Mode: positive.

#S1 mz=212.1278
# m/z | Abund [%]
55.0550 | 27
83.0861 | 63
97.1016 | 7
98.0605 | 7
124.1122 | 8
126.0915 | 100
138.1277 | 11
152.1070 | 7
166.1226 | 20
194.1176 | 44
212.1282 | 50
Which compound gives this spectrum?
Composition C11H18NO3+; not identified further. Confidence 1.00. tR 3.1 min.
Assigned peaks: 55.0550 C4H7+ loss of C7H11NO3 | 83.0861 C6H11+ loss of C5H7NO3 | 97.1016 C7H13+ loss of C4H5NO3 | 98.0605 C5H8NO+ loss of C6H10O2 | 124.1122 C8H14N+ loss of C3H4O3 | 126.0915 C7H12NO+ loss of C4H6O2 | 138.1277 C9H16N+ loss of C2H2O3 | 152.1070 C9H14NO+ loss of C2H4O2 | 166.1226 C10H16NO+ loss of CH2O2 | 194.1176 C11H16NO2+ loss of H2O | 212.1282 C11H18NO3+ (precursor)

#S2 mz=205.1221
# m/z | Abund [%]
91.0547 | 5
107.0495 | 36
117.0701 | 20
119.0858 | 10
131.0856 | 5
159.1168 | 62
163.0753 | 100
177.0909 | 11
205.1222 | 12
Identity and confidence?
Composition C13H17O2+; not identified further. Class: Phenylpropanoic acids. Confidence 1.00. tR 3.3 min.
Assigned peaks: 91.0547 C7H7+ loss of C6H10O2 | 107.0495 C7H7O+ loss of C6H10O | 117.0701 C9H9+ loss of C4H8O2 | 119.0858 C9H11+ loss of C4H6O2 | 131.0856 C10H11+ loss of C3H6O2 | 159.1168 C12H15+ loss of CH2O2 | 163.0753 C10H11O2+ loss of C3H6 | 177.0909 C11H13O2+ loss of C2H4 | 205.1222 C13H17O2+ (precursor)

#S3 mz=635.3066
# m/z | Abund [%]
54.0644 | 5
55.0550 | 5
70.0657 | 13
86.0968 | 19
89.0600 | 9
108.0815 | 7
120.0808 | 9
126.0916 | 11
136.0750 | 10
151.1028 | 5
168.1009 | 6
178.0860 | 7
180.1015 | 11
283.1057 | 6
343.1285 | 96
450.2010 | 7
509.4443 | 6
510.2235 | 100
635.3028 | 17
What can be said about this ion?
Likely formula C34H42N4O8 ([M+H]+, ion C34H43N4O8+). Class: Tetrapyrroles and derivatives. Confidence 0.94. tR 3.4 min.
Assigned peaks: 55.0550 C4H7+ | 70.0657 C4H8N+ | 86.0968 C5H12N+ | 108.0815 C7H10N+ | 120.0808 C8H10N+ | 126.0916 C7H12NO+ | 136.0750 C8H10NO+ | 178.0860 C10H12NO2+ | 180.1015 C10H14NO2+ | 343.1285 C18H19N2O5+ | 450.2010 C25H28N3O5+ loss of C9H15NO3 | 510.2235 C27H32N3O7+ loss of C7H11NO | 635.3028 C34H43N4O8+ (precursor)

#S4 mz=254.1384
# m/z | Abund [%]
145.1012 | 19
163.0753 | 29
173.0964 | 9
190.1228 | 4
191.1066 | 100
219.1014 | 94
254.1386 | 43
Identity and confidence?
[M+NH4]+ of C13H16O4: Ibuprofen carboxy acid, CC(Cc1ccc(C(C)C(=O)O)cc1)C(=O)O. Class: Phenylpropanoic acids. Confidence 0.91. tR 3.4 min.
Ranked candidates for C13H16O4 [M+NH4]+: 0.91 Ibuprofen carboxy acid, CC(Cc1ccc(C(C)C(=O)O)cc1)C(=O)O | 0.09 something else
Assigned peaks: 145.1012 C11H13+ loss of C2H7NO4 | 163.0753 C10H11O2+ loss of C3H9NO2 | 173.0964 C12H13O+ loss of CH7NO3 | 190.1228 C12H16NO+ loss of CH2O2 + H2O | 191.1066 C12H15O2+ loss of CH5NO2 | 219.1014 C13H15O3+ loss of H2O + NH3 | 254.1386 C13H20NO4+ (precursor)

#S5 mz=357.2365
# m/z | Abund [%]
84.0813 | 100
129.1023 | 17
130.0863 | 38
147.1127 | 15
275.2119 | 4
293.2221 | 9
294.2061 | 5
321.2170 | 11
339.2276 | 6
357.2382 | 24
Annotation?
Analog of FA 10:1 amide of lysine; mass difference +58.0055, +C2H2O2. So [M+H]+ of C18H32N2O5. The formula is firmer than the structure. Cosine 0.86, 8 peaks. tR 3.4 min.
Assigned peaks: 84.0813 C5H10N+ | 129.1023 C6H13N2O+ | 130.0863 C6H12NO2+ | 147.1127 C6H15N2O2+ | 294.2061 C17H28NO3+ loss of CH5NO2 | 321.2170 C18H29N2O3+ loss of 2 H2O | 339.2276 C18H31N2O4+ loss of H2O | 357.2382 C18H33N2O5+ (precursor)

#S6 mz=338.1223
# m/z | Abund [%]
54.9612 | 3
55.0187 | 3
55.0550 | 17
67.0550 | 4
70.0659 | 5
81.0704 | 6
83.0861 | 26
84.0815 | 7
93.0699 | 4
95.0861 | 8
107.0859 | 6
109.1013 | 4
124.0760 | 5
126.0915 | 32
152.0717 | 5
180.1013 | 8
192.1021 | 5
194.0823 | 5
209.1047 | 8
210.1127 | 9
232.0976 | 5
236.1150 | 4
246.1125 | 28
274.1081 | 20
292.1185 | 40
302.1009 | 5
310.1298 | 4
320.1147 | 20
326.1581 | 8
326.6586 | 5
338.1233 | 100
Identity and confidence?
Likely formula C16H19NO7 ([M+H]+, ion C16H20NO7+). Confidence 0.87. tR 3.5 min.
Assigned peaks: 55.0187 C3H3O+ | 55.0550 C4H7+ | 67.0550 C5H7+ | 70.0659 C4H8N+ | 81.0704 C6H9+ | 83.0861 C6H11+ | 84.0815 C5H10N+ | 93.0699 C7H9+ | 95.0861 C7H11+ | 107.0859 C8H11+ | 109.1013 C8H13+ | 124.0760 C7H10NO+ | 126.0915 C7H12NO+ | 152.0717 C8H10NO2+ loss of C8H10O5 | 180.1013 C10H14NO2+ loss of C6H6O5 | 192.1021 C11H14NO2+ loss of C5H6O5 | 194.0823 C10H12NO3+ loss of C6H8O4 | 209.1047 C11H15NO3+• | 210.1127 C11H16NO3+ loss of C5H4O4 | 232.0976 C13H14NO3+ loss of C3H6O4 | 246.1125 C14H16NO3+ loss of C2H4O4 | 274.1081 C15H16NO4+ loss of CH2O2 + H2O | 292.1185 C15H18NO5+ loss of CH2O2 | 310.1298 C15H20NO6+ loss of CO | 320.1147 C16H18NO6+ loss of H2O | 338.1233 C16H20NO7+ (precursor)

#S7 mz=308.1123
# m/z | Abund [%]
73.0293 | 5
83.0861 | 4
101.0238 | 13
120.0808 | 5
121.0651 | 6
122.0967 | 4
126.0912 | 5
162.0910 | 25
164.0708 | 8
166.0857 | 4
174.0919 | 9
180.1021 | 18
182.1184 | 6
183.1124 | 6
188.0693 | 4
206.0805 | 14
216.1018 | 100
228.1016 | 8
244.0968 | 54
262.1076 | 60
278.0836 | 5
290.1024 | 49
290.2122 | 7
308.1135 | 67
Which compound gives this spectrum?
Composition C15H18NO6+; not identified further. Confidence 0.98. tR 3.5 min.
Assigned peaks: 73.0293 C3H5O2+ | 83.0861 C6H11+ | 101.0238 C4H5O3+ | 120.0808 C8H10N+ loss of C7H8O6 | 121.0651 C8H9O+ loss of C7H9NO5 | 122.0967 C8H12N+ loss of C7H6O6 | 126.0912 C7H12NO+ loss of C8H6O5 | 162.0910 C10H12NO+ loss of C5H6O5 | 164.0708 C9H10NO2+ loss of C6H8O4 | 166.0857 C9H12NO2+ loss of C6H6O4 | 174.0919 C11H12NO+ loss of C4H6O5 | 180.1021 C10H14NO2+ loss of C5H4O4 | 206.0805 C11H12NO3+ loss of C4H6O3 | 216.1018 C13H14NO2+ loss of C2H4O4 | 228.1016 C14H14NO2+ loss of CH4O4 | 244.0968 C14H14NO3+ loss of CH2O2 + H2O | 262.1076 C14H16NO4+ loss of CH2O2 | 290.1024 C15H16NO5+ loss of H2O | 308.1135 C15H18NO6+ (precursor)

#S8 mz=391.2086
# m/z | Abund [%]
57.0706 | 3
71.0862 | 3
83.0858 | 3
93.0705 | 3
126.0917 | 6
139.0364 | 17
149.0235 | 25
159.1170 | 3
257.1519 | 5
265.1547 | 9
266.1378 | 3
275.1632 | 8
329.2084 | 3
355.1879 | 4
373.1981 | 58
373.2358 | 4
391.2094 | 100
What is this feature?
Likely formula C20H32O6 ([M+Na]+, ion C20H32NaO6+). Confidence 0.96. tR 3.7 min.
Assigned peaks: 57.0706 C4H9+ | 71.0862 C5H11+ | 83.0858 C6H11+ | 93.0705 C7H9+ | 139.0364 C5H8NaO3+ | 149.0235 C8H5O3+ | 159.1170 C12H15+ | 257.1519 C15H22NaO2+ loss of C5H10O4 | 275.1632 C15H24NaO3+ loss of C5H8O3 | 329.2084 C19H30NaO3+ loss of CH2O3 | 373.1981 C20H30NaO5+ loss of H2O | 391.2094 C20H32NaO6+ (precursor)

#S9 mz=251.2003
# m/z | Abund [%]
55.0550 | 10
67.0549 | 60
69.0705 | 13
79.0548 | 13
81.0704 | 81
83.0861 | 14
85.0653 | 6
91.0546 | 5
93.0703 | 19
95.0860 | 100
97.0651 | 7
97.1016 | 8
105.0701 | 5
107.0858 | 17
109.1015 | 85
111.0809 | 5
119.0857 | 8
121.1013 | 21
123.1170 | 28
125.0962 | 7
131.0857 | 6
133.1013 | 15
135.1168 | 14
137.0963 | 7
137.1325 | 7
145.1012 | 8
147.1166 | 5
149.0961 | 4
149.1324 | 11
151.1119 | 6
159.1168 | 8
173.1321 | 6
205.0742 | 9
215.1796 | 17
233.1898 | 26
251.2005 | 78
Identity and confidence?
Composition C16H27O2+; not identified further. Class: Fatty Acyls. Confidence 1.00. tR 3.8 min.
Assigned peaks: 55.0550 C4H7+ loss of C12H20O2 | 67.0549 C5H7+ loss of C11H20O2 | 69.0705 C5H9+ loss of C11H18O2 | 79.0548 C6H7+ loss of C10H20O2 | 81.0704 C6H9+ loss of C10H18O2 | 83.0861 C6H11+ loss of C10H16O2 | 85.0653 C5H9O+ loss of C11H18O | 91.0546 C7H7+ loss of C9H20O2 | 93.0703 C7H9+ loss of C9H18O2 | 95.0860 C7H11+ loss of C9H16O2 | 97.0651 C6H9O+ loss of C10H18O | 97.1016 C7H13+ loss of C9H14O2 | 105.0701 C8H9+ loss of C8H18O2 | 107.0858 C8H11+ loss of C8H16O2 | 109.1015 C8H13+ loss of C8H14O2 | 111.0809 C7H11O+ loss of C9H16O | 119.0857 C9H11+ loss of C7H16O2 | 121.1013 C9H13+ loss of C7H14O2 | 123.1170 C9H15+ loss of C7H12O2 | 125.0962 C8H13O+ loss of C8H14O | 131.0857 C10H11+ loss of C6H16O2 | 133.1013 C10H13+ loss of C6H14O2 | 135.1168 C10H15+ loss of C6H12O2 | 137.0963 C9H13O+ loss of C7H14O | 137.1325 C10H17+ loss of C6H10O2 | 147.1166 C11H15+ loss of C5H12O2 | 149.0961 C10H13O+ loss of C6H14O | 149.1324 C11H17+ loss of C5H10O2 | 151.1119 C10H15O+ loss of C6H12O | 173.1321 C13H17+ loss of C3H10O2 | 215.1796 C16H23+ loss of 2 H2O | 233.1898 C16H25O+ loss of H2O | 251.2005 C16H27O2+ (precursor)

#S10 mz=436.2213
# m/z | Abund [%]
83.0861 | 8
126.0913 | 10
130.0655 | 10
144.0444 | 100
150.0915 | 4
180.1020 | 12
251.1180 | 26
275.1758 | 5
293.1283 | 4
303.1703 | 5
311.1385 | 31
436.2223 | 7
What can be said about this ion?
Composition C25H30N3O4+; not identified further. Class: Indoles and derivatives. Confidence 0.94. tR 3.8 min.
Assigned peaks: 83.0861 C6H11+ | 126.0913 C7H12NO+ | 130.0655 C9H8N+ | 144.0444 C9H6NO+ | 150.0915 C9H12NO+ | 180.1020 C10H14NO2+ | 251.1180 C16H15N2O+ loss of C9H15NO3 | 275.1758 C16H23N2O2+ loss of C9H7NO2 | 293.1283 C18H17N2O2+ loss of C7H13NO2 | 303.1703 C17H23N2O3+ loss of C8H7NO | 311.1385 C18H19N2O3+ loss of C7H11NO | 436.2223 C25H30N3O4+ (precursor)

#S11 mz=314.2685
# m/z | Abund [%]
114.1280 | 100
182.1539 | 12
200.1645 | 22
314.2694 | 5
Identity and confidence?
Composition C18H36NO3+; not identified further. Confidence 0.99. tR 3.8 min.
Assigned peaks: 114.1280 C7H16N+ | 182.1539 C11H20NO+ loss of C7H16O2 | 200.1645 C11H22NO2+ loss of C7H14O | 314.2694 C18H36NO3+ (precursor)

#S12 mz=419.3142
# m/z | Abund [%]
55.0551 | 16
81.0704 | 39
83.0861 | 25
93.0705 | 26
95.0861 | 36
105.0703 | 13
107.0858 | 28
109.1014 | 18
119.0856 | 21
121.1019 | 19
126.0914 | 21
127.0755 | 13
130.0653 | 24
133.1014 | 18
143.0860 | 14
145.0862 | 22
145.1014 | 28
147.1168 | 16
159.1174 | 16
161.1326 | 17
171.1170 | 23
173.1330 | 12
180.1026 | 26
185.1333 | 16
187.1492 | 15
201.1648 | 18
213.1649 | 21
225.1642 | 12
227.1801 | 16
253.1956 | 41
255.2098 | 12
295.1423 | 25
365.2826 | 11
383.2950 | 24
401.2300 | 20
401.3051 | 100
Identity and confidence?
The ion is best explained as C26H43O4+. tR 3.8 min.
Assigned peaks: 55.0551 C4H7+ | 81.0704 C6H9+ | 83.0861 C6H11+ | 93.0705 C7H9+ | 95.0861 C7H11+ | 105.0703 C8H9+ | 107.0858 C8H11+ | 109.1014 C8H13+ | 119.0856 C9H11+ | 121.1019 C9H13+ | 127.0755 C7H11O2+ | 133.1014 C10H13+ | 143.0860 C11H11+ | 145.0862 C7H13O3+ | 145.1014 C11H13+ | 147.1168 C11H15+ | 159.1174 C12H15+ | 161.1326 C12H17+ | 171.1170 C13H15+ | 173.1330 C13H17+ | 185.1333 C14H17+ | 187.1492 C14H19+ | 201.1648 C15H21+ | 213.1649 C16H21+ | 225.1642 C17H21+ loss of C9H22O4 | 227.1801 C17H23+ loss of C9H20O4 | 255.2098 C19H27+ loss of C7H16O4 | 383.2950 C26H39O2+ loss of 2 H2O | 401.3051 C26H41O3+ loss of H2O

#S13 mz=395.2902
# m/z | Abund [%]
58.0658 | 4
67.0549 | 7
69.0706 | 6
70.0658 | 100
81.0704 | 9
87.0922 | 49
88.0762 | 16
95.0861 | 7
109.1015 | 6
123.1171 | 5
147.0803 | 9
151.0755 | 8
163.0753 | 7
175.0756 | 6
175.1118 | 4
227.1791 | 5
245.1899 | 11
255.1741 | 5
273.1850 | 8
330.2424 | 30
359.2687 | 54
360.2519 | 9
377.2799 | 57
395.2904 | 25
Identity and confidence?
Likely formula C22H38N2O4 ([M+H]+, ion C22H39N2O4+). Confidence 0.84. tR 3.8 min.
Assigned peaks: 58.0658 C3H8N+ | 67.0549 C5H7+ | 69.0706 C5H9+ | 70.0658 C4H8N+ | 81.0704 C6H9+ | 87.0922 C4H11N2+ | 88.0762 C4H10NO+ | 95.0861 C7H11+ | 109.1015 C8H13+ | 123.1171 C9H15+ | 147.0803 C10H11O+ | 151.0755 C9H11O2+ | 163.0753 C10H11O2+ | 175.0756 C11H11O2+ | 175.1118 C12H15O+ | 245.1899 C17H25O+ loss of C5H14N2O3 | 330.2424 C21H32NO2+ loss of CH7NO2 | 359.2687 C22H35N2O2+ loss of 2 H2O | 377.2799 C22H37N2O3+ loss of H2O | 395.2904 C22H39N2O4+ (precursor)

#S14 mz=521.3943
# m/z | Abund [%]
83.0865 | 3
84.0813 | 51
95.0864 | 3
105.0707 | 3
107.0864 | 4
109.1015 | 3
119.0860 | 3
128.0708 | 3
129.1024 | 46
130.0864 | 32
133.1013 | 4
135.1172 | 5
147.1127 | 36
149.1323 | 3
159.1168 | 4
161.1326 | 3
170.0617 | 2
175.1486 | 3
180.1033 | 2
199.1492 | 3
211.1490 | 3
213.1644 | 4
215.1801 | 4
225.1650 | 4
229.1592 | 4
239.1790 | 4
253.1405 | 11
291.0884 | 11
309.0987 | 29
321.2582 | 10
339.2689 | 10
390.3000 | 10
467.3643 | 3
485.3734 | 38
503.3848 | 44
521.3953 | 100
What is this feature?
Likely formula C30H52N2O5 ([M+H]+, ion C30H53N2O5+). Class: Steroids and steroid derivatives. Confidence 0.96. tR 3.9 min.
Assigned peaks: 83.0865 C6H11+ | 84.0813 C5H10N+ | 95.0864 C7H11+ | 105.0707 C8H9+ | 107.0864 C8H11+ | 109.1015 C8H13+ | 119.0860 C9H11+ | 128.0708 C6H10NO2+ | 129.1024 C6H13N2O+ | 130.0864 C6H12NO2+ | 133.1013 C10H13+ | 135.1172 C10H15+ | 147.1127 C6H15N2O2+ | 149.1323 C11H17+ | 159.1168 C12H15+ | 161.1326 C12H17+ | 175.1486 C13H19+ | 199.1492 C15H19+ | 211.1490 C16H19+ | 213.1644 C16H21+ | 215.1801 C16H23+ | 225.1650 C17H21+ | 229.1592 C16H21O+ | 239.1790 C18H23+ | 390.3000 C24H40NO3+ loss of C6H13NO2 | 467.3643 C30H47N2O2+ loss of 3 H2O | 485.3734 C30H49N2O3+ loss of 2 H2O | 503.3848 C30H51N2O4+ loss of H2O | 521.3953 C30H53N2O5+ (precursor)

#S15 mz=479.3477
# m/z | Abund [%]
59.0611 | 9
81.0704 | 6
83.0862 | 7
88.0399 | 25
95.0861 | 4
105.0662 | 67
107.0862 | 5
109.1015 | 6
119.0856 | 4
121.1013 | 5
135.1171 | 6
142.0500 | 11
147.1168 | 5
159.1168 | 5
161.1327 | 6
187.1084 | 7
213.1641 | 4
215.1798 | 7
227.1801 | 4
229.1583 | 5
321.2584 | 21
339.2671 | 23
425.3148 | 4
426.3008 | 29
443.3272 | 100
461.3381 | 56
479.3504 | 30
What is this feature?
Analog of Asn-UDCA (CC(CCC(=O)NC(CC(N)=O)C(=O)O)C1CCC2C3C(O)CC4CC(O)CCC4(C)C3CCC12C); mass difference -27.9949, -CO. Likely C27H46N2O5, observed as [M+H]+. The link is tentative. tR 3.9 min.
Assigned peaks: 59.0611 C2H7N2+ | 81.0704 C6H9+ | 88.0399 C3H6NO2+ | 95.0861 C7H11+ | 105.0662 C3H9N2O2+ | 107.0862 C8H11+ | 109.1015 C8H13+ | 119.0856 C9H11+ | 121.1013 C9H13+ | 135.1171 C10H15+ | 147.1168 C11H15+ | 159.1168 C12H15+ | 161.1327 C12H17+ | 187.1084 C8H15N2O3+ | 213.1641 C16H21+ | 215.1798 C16H23+ | 227.1801 C17H23+ | 229.1583 C16H21O+ | 321.2584 C24H33+ loss of C3H14N2O5 | 339.2671 C24H35O+ loss of C3H12N2O4 | 426.3008 C27H40NO3+ loss of 2 H2O + NH3 | 443.3272 C27H43N2O3+ loss of 2 H2O | 461.3381 C27H45N2O4+ loss of H2O | 479.3504 C27H47N2O5+ (precursor)

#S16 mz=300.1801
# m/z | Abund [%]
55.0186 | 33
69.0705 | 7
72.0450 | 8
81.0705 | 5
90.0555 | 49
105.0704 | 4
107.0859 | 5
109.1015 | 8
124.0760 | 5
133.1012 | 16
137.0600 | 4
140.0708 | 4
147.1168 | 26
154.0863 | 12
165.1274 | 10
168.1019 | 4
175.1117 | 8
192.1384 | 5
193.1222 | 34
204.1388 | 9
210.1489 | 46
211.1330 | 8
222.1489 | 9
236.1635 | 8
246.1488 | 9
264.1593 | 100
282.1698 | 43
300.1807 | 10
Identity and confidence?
Composition C15H26NO5+; not identified further. Confidence 0.99. tR 3.9 min.
Assigned peaks: 55.0186 C3H3O+ | 69.0705 C5H9+ | 72.0450 C3H6NO+ | 81.0705 C6H9+ | 90.0555 C3H8NO2+ | 105.0704 C8H9+ loss of C7H17NO5 | 107.0859 C8H11+ loss of C7H15NO5 | 109.1015 C8H13+ loss of C7H13NO5 | 124.0760 C7H10NO+ loss of C8H16O4 | 133.1012 C10H13+ loss of C5H13NO5 | 137.0600 C8H9O2+ loss of C7H17NO3 | 140.0708 C7H10NO2+ loss of C8H16O3 | 147.1168 C11H15+ loss of C4H11NO5 | 154.0863 C8H12NO2+ loss of C7H14O3 | 165.1274 C11H17O+ loss of C4H9NO4 | 168.1019 C9H14NO2+ loss of C6H12O3 | 175.1117 C12H15O+ loss of C3H11NO4 | 192.1384 C12H18NO+ loss of C3H8O4 | 193.1222 C12H17O2+ loss of C3H9NO3 | 204.1388 C13H18NO+ loss of C2H8O4 | 210.1489 C12H20NO2+ loss of C3H6O3 | 211.1330 C12H19O3+ loss of C3H7NO2 | 222.1489 C13H20NO2+ loss of C2H6O3 | 246.1488 C15H20NO2+ loss of 3 H2O | 264.1593 C15H22NO3+ loss of 2 H2O | 282.1698 C15H24NO4+ loss of H2O | 300.1807 C15H26NO5+ (precursor)

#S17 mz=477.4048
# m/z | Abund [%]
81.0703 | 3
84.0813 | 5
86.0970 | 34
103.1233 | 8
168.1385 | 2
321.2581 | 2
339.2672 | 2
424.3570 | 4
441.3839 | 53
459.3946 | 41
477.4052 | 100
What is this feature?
Likely formula C29H52N2O3 ([M+H]+, ion C29H53N2O3+). Class: Steroids and steroid derivatives. Confidence 0.95. tR 4.0 min.
Ranked candidates for C29H52N2O3 [M+H]+: 0.19 CC(CCC(=O)NCCCCCN)C1CCC2C3CC(O)C4CC(O)CCC4(C)C3CCC12C (in silico) | 0.81 something else
Assigned peaks: 81.0703 C6H9+ | 84.0813 C5H10N+ | 86.0970 C5H12N+ | 103.1233 C5H15N2+ | 168.1385 C10H18NO+ | 424.3570 C29H46NO+ loss of 2 H2O + NH3 | 441.3839 C29H49N2O+ loss of 2 H2O | 459.3946 C29H51N2O2+ loss of H2O | 477.4052 C29H53N2O3+ (precursor)

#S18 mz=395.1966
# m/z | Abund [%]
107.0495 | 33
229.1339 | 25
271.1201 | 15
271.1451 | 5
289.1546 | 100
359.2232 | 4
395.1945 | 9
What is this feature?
Likely formula C23H26N2O4 ([M+H]+, ion C23H27N2O4+). Confidence 0.94. tR 4.1 min.
Assigned peaks: 107.0495 C7H7O+ | 229.1339 C14H17N2O+ loss of C9H10O3 | 271.1201 C16H17NO3+• | 271.1451 C16H19N2O2+ loss of C7H8O2 | 289.1546 C16H21N2O3+ loss of C7H6O | 395.1945 C23H27N2O4+ (precursor)

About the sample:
Source: Homo sapiens
Acquired on: Q Exactive
Run details: clinical group: rheumatoid arthritis; extract: methanol-water (1:1); treatment: anti-inflammatory diet; method: C18 reverse phase, ESI positive, Q Exactive; material: feces; time: visit T3
Title: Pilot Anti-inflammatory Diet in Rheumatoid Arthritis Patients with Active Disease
Keywords: rheumatoid arthritis, diet
Repository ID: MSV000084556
